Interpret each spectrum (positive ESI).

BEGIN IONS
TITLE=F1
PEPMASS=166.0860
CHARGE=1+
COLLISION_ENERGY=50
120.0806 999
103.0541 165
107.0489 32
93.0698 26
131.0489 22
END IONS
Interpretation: [M+H]+ of Phenylalanine (C9H11NO2); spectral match. OC(=O)C(N)Cc1ccccc1 A positional isomer or stereoisomer could give the same spectrum. Belongs to Organic acids and derivatives / Carboxylic acids and derivatives. Elutes at 15.3 min.

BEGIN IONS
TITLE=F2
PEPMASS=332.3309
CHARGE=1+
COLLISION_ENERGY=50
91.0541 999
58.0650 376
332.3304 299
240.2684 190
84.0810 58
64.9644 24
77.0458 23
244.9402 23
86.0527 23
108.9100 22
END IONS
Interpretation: The ion is C23H42N+. Likely class: Benzene and substituted derivatives. Confidence 1.00. Elutes at 15.3 min.

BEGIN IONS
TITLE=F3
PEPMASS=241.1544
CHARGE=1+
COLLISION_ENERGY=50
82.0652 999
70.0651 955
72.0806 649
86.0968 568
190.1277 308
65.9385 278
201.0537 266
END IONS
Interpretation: C12H21N2O3+; most likely C12H20N2O3 as [M+H]+. No structure assigned. Likely class: Carboxylic acids and derivatives. Confidence 0.84. Elutes at 15.3 min.

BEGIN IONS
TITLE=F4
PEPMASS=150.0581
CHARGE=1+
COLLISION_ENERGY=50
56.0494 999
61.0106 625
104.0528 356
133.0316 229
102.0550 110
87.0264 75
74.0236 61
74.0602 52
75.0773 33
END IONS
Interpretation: Putatively Methionine (C5H11NO2S, [M+H]+): CSCCC(N)C(=O)O Isomers are not excluded. (Carboxylic acids and derivatives). Elutes at 15.3 min.

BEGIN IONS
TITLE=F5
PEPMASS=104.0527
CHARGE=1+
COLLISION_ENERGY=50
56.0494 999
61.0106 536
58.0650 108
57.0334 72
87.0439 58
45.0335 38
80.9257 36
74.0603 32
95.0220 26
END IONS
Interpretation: The ion is C4H10NS+. Possibly formed in the source. Confidence 1.00. Elutes at 15.3 min.

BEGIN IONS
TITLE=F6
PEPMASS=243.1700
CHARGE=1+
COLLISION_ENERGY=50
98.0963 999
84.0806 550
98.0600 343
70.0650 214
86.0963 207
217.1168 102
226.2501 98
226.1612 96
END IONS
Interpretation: The ion is C12H23N2O3+. Confidence 0.96. Elutes at 15.3 min.

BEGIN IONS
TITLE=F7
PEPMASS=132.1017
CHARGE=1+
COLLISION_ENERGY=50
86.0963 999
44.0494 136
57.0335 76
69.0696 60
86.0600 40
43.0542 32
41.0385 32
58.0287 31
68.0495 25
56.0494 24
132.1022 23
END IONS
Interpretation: Level 3: C6H13NO2 | [M+H]+ | Leucine or isomer | CC(C)CC(N)C(=O)O Could also be Norleucine (CCCCC(N)C(=O)O). (Organic acids and derivatives / Carboxylic acids and derivatives). Elutes at 15.3 min.

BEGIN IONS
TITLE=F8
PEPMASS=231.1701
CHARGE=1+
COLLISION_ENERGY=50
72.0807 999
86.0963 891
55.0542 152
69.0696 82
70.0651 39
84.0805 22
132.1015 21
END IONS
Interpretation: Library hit: ValylIsoleucine; C11H22N2O3; [M+H]+; CCC(C)C(NC(=O)C(N)C(C)C)C(=O)O. A positional isomer or stereoisomer could give the same spectrum. (Carboxylic acids and derivatives). Elutes at 15.3 min.

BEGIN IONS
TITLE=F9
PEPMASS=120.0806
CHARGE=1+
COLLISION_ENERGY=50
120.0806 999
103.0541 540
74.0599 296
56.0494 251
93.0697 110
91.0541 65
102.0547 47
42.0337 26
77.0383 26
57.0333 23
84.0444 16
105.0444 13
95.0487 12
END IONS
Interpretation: The ion is C8H10N+. Possibly formed in the source. Confidence 1.00. Elutes at 15.3 min.

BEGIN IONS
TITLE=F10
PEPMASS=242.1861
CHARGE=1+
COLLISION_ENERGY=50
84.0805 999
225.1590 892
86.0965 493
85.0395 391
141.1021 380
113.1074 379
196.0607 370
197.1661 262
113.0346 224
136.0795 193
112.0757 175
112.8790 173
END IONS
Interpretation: C12H24N3O2+; most likely C12H23N3O2 as [M+H]+. No structure assigned. Confidence 0.72. Elutes at 15.3 min.
Structure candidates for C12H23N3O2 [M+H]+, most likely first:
  3-(4-aminobutyl)-6-(2-methylpropyl)piperazine-2,5-dione, CC(C)CC1NC(=O)C(CCCCN)NC1=O (0.34)
  3-(4-aminobutyl)-6-[(2S)-butan-2-yl]piperazine-2,5-dione, CCC(C)C1NC(=O)C(CCCCN)NC1=O (in silico) (0.12)
  something else (0.54)

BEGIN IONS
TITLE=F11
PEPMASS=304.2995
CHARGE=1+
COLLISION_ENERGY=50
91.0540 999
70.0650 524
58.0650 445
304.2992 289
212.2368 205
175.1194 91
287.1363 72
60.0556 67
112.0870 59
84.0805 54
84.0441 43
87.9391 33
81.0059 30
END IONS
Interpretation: The ion is C21H38N+. Likely class: Benzene and substituted derivatives. Confidence 1.00. Elutes at 15.3 min.

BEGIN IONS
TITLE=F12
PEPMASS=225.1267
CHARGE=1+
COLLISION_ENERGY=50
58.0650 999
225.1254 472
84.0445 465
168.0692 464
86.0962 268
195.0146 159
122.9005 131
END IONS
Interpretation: The ion is C8H21N2O3S+. Likely class: Organic sulfonic acids and derivatives. Confidence 1.00. Elutes at 15.3 min.
Structure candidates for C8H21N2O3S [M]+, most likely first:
  3-aminopropyl-dimethyl-(3-sulfopropyl)azanium, C[N+](C)(CCCN)CCCS(=O)(=O)O (0.30)
  something else (0.70)

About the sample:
Organism or sample type: Escherichia coli
Instrument: Thermo Orbitrap Exploris 240
Material: culture supernatant
Strain: clinical isolate
Time: 0 h
Treatment: untreated growth control
Data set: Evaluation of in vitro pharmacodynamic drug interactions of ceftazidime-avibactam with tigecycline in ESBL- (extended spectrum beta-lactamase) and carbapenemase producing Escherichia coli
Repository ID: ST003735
